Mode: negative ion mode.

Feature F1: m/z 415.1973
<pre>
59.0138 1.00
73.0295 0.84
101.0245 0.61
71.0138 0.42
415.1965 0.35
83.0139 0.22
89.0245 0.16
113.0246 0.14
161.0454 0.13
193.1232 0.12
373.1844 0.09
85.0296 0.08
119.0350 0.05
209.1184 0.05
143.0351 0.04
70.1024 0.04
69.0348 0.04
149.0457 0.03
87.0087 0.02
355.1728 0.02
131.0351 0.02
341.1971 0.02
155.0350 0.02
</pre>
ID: Ion C20H31O9-, likely [M-H]- of C20H32O9; structure open. Estimated probability 0.98. Energy setting: 27.5.
Peaks:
- m/z 59.0138 C2H3O2-
- m/z 71.0138 C3H3O2-
- m/z 73.0295 C3H5O2-
- m/z 83.0139 C4H3O2-
- m/z 85.0296 C4H5O2-
- m/z 89.0245 C3H5O3-
- m/z 101.0245 C4H5O3-
- m/z 113.0246 C5H5O3-
- m/z 119.0350 C4H7O4-
- m/z 143.0351 C6H7O4-
- m/z 161.0454 C6H9O5-
- m/z 193.1232 C12H17O2-
- m/z 209.1184 C12H17O3-
- m/z 415.1965 precursor

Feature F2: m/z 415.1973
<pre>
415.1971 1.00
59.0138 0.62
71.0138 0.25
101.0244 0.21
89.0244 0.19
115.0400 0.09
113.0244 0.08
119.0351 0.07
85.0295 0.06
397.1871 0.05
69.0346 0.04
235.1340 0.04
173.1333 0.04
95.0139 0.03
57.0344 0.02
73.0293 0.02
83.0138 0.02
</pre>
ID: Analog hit: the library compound | CC1=C(COC2OC(CO)C(O)C(O)C2O)C(C(CO)C(=O)O)CC1 | [M-H]- | delta +54.0470 | +C4H6. Ion C20H31O9-, neutral C20H32O9. Treat the relationship as a lead only. Energy setting: 27.5.
Peaks:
- m/z 57.0344 C3H5O-
- m/z 59.0138 C2H3O2-
- m/z 71.0138 C3H3O2-
- m/z 73.0293 C3H5O2-
- m/z 83.0138 C4H3O2-
- m/z 85.0295 C4H5O2-
- m/z 89.0244 C3H5O3-
- m/z 95.0139 C5H3O2-
- m/z 101.0244 C4H5O3-
- m/z 113.0244 C5H5O3-
- m/z 119.0351 C4H7O4-
- m/z 173.1333 C13H17-
- m/z 235.1340 C14H19O3-
- m/z 397.1871 C20H29O8- loss of H2O
- m/z 415.1971 precursor

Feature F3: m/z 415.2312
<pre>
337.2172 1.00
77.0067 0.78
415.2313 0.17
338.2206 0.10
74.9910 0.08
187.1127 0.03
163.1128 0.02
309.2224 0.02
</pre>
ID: Composition C25H35O3S-; not identified further. Estimated probability 0.92. Energy setting: 27.5.
Peaks:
- m/z 74.9910 C2H3OS-
- m/z 77.0067 C2H5OS-
- m/z 337.2172 C23H29O2- loss of C2H6OS
- m/z 415.2313 precursor

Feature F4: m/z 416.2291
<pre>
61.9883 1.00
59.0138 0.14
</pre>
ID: Composition C20H34NO8-; not identified further. Estimated probability 0.93. Energy setting: 27.5.
Peaks:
- m/z 59.0138 C2H3O2-

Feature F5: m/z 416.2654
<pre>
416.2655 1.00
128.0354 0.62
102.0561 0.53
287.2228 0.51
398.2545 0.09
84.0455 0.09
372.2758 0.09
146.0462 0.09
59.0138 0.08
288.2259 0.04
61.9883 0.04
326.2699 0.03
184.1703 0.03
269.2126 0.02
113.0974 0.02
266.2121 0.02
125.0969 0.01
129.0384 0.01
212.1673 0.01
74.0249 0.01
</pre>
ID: Composition C21H38NO7-; not identified further. Estimated probability 1.00. Energy setting: 27.5.
Peaks:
- m/z 59.0138 C2H3O2-
- m/z 84.0455 C4H6NO-
- m/z 102.0561 C4H8NO2-
- m/z 128.0354 C5H6NO3-
- m/z 146.0462 C5H8NO4-
- m/z 184.1703 C11H22NO-
- m/z 269.2126 C16H29O3-
- m/z 287.2228 C16H31O4-
- m/z 326.2699 C19H36NO3- loss of C2H2O4
- m/z 372.2758 C20H38NO5- loss of CO2
- m/z 398.2545 C21H36NO6- loss of H2O
- m/z 416.2655 precursor

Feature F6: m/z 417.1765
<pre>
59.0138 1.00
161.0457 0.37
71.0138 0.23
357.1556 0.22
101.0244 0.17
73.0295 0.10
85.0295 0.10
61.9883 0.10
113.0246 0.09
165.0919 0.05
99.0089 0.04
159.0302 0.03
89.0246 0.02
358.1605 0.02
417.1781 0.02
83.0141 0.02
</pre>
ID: Composition C19H29O10-; not identified further. Estimated probability 1.00. Energy setting: 27.5.
Peaks:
- m/z 59.0138 C2H3O2-
- m/z 71.0138 C3H3O2-
- m/z 73.0295 C3H5O2-
- m/z 85.0295 C4H5O2-
- m/z 101.0244 C4H5O3-
- m/z 113.0246 C5H5O3-
- m/z 161.0457 C6H9O5-
- m/z 165.0919 C10H13O2-
- m/z 357.1556 C17H25O8- loss of C2H4O2
- m/z 417.1781 precursor

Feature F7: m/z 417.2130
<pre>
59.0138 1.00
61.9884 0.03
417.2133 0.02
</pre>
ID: Composition C20H33O9-; not identified further. Estimated probability 1.00. Energy setting: 27.5.
Peaks:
- m/z 59.0138 C2H3O2-
- m/z 417.2133 precursor

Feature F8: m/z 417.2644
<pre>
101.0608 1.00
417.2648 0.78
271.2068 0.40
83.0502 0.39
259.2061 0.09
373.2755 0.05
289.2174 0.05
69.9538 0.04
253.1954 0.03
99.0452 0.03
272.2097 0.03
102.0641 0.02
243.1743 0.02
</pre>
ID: Ion C25H37O5-, likely [M-H]- of C25H38O5; structure open. Class: Prenol lipids. Estimated probability 0.99. Energy setting: 27.5.
Possible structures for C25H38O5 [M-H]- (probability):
- CC(C)CC(=O)OCC12CCC3C(C)(C)CCCC3(C)C1C(O)C=C1C(=O)OCC12 0.08
- CC(C)CC(=O)OCC12CCC3C(C)(C)CCCC3(C)C1CC=C1C(=O)OC(O)C12 (in silico) 0.08
- CC(C)CC(=O)OCC12CCC3C(C)(C)CCCC3(C)C1C(O)C=C(C=O)C2C=O 0.03
- none of these 0.81
Peaks:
- m/z 83.0502 C5H7O-
- m/z 101.0608 C5H9O2-
- m/z 259.2061 C18H27O-
- m/z 271.2068 C19H27O-
- m/z 289.2174 C19H29O2-
- m/z 373.2755 C24H37O3- loss of CO2
- m/z 417.2648 precursor

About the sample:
Organism listed for the study: Sagittaria trifolia
MS platform: Q Exactive
Project: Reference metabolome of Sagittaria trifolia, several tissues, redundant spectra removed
